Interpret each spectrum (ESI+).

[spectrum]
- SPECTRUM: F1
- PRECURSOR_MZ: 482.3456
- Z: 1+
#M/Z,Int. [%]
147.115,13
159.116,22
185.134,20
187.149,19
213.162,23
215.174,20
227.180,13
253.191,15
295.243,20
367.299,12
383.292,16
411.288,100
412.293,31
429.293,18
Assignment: Likely formula C27H44O6 ([M+NH4]+, ion C27H48NO6+). Confidence 0.95. It comes off at 342 s.
Peak assignments: m/z 147.115 C11H15+; m/z 159.116 C12H15+; m/z 185.134 C14H17+; m/z 187.149 C14H19+; m/z 213.162 C16H21+; m/z 227.180 C17H23+; m/z 367.299 C26H39O+; m/z 383.292 C26H39O2+ (loss of CH9NO4); m/z 411.288 C27H39O3+ (loss of H9NO3)

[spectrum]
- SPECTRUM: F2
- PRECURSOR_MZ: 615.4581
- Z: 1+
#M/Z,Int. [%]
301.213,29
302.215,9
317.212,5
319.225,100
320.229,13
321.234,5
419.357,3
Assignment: Composition C36H64NaO6+; not identified further. Confidence 0.96. It comes off at 407 s.

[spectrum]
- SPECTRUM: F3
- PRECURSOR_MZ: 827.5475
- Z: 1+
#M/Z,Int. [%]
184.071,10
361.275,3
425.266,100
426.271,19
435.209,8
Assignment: Composition C50H76NaO8+; not identified further. Confidence 0.92. It comes off at 463 s.

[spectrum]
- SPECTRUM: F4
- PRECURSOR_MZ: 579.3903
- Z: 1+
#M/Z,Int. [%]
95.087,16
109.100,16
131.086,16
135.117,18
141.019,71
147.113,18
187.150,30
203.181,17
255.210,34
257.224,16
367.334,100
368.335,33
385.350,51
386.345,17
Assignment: Composition C33H55O8+; not identified further. Confidence 0.99. It comes off at 415 s.
Peak assignments: m/z 95.087 C7H11+; m/z 109.100 C8H13+; m/z 131.086 C10H11+; m/z 135.117 C10H15+; m/z 141.019 C6H5O4+; m/z 187.150 C14H19+; m/z 203.181 C15H23+; m/z 255.210 C19H27+; m/z 257.224 C19H29+; m/z 367.334 C27H43+; m/z 385.350 C27H45O+

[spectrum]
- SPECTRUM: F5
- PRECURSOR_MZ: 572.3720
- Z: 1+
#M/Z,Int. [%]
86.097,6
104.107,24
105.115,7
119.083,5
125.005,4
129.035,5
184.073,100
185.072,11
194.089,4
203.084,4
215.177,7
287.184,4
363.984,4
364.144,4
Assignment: [M+H]+ of LPC 22:4, C30H54NO7P (rule-based lipid annotation). The chain is known only by its carbons and double bonds. It comes off at 418 s.
Peak assignments: m/z 86.097 C5H12N+; m/z 104.107 C5H14NO+; m/z 129.035 C9H5O+; m/z 184.073 C5H15NO4P+; m/z 215.177 C16H23+

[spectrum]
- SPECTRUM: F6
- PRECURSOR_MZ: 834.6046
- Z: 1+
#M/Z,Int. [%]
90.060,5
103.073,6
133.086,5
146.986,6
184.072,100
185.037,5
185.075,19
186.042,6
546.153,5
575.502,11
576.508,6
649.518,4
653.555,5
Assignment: Likely formula C48H84NO8P ([M+H]+, ion C48H85NO8P+). Confidence 0.98. It comes off at 533 s.
Peak assignments: m/z 146.986 C4H4O4P+; m/z 184.072 C5H15NO4P+; m/z 186.042 C7H8NO5+

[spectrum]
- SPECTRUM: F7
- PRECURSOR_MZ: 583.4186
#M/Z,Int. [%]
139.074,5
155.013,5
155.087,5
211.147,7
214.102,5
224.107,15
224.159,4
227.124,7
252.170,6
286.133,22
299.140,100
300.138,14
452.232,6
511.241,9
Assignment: Unassigned. It comes off at 549 s.

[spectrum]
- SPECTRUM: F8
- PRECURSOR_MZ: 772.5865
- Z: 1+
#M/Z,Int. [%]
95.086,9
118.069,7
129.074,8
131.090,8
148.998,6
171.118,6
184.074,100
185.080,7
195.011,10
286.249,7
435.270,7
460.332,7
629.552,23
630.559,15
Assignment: Composition C43H83NO8P+; not identified further. Confidence 0.99. It comes off at 557 s.
Peak assignments: m/z 95.086 C7H11+; m/z 171.118 C13H15+; m/z 629.552 C41H73O4+; m/z 630.559 C37H77NO4P+

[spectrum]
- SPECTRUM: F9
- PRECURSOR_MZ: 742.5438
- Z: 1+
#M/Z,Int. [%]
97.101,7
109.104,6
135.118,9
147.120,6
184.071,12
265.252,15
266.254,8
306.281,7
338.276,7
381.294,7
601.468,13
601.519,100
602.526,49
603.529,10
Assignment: Composition C41H77NO8P+; not identified further. Confidence 0.99. It comes off at 541 s.
Peak assignments: m/z 97.101 C7H13+; m/z 135.118 C10H15+; m/z 184.071 C5H15NO4P+; m/z 265.252 C18H33O+; m/z 306.281 C20H36NO+; m/z 601.519 C39H69O4+; m/z 602.526 C35H73NO4P+

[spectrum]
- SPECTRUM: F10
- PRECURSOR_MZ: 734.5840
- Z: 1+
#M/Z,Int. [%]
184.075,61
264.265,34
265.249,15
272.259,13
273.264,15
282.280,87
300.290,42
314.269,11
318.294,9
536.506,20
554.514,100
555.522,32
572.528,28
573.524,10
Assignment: [M+H]+ of C40H79NO10. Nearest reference: HexCer 34:0;O4; the fit is partial. It comes off at 593 s.
Peak assignments: m/z 272.259 C16H34NO2+; m/z 282.280 C18H36NO+; m/z 300.290 C18H38NO2+; m/z 536.506 C34H66NO3+; m/z 554.514 C34H68NO4+; m/z 572.528 C34H70NO5+

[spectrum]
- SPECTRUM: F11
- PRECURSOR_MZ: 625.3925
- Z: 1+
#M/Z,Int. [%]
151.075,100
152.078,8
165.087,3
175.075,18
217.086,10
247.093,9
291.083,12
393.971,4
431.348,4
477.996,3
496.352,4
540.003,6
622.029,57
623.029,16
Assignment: Likely formula C34H56O10 ([M+H]+, ion C34H57O10+). Confidence 0.91. It comes off at 390 s.
Peak assignments: m/z 151.075 C9H11O2+; m/z 175.075 C11H11O2+; m/z 217.086 C13H13O3+

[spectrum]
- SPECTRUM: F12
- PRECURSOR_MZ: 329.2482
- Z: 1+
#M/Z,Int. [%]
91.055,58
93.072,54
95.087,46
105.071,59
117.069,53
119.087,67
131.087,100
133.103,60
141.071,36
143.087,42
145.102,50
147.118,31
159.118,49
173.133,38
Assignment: Composition C22H33O2+; not identified further. Confidence 1.00. It comes off at 486 s.
Peak assignments: m/z 91.055 C7H7+; m/z 95.087 C7H11+; m/z 105.071 C8H9+; m/z 117.069 C9H9+; m/z 119.087 C9H11+; m/z 131.087 C10H11+; m/z 141.071 C11H9+; m/z 143.087 C11H11+; m/z 145.102 C11H13+; m/z 147.118 C11H15+; m/z 159.118 C12H15+; m/z 173.133 C13H17+

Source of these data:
Source: Mus musculus
Instrument: maXis
Health: healthy
Material: ileum
Treatment: gavage of Tyrosocholic acid
Method: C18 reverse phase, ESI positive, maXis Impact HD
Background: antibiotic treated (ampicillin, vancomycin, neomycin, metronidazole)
Extract: methanol-water (7:3)
Data set: Antibiotic Mice All Tissue
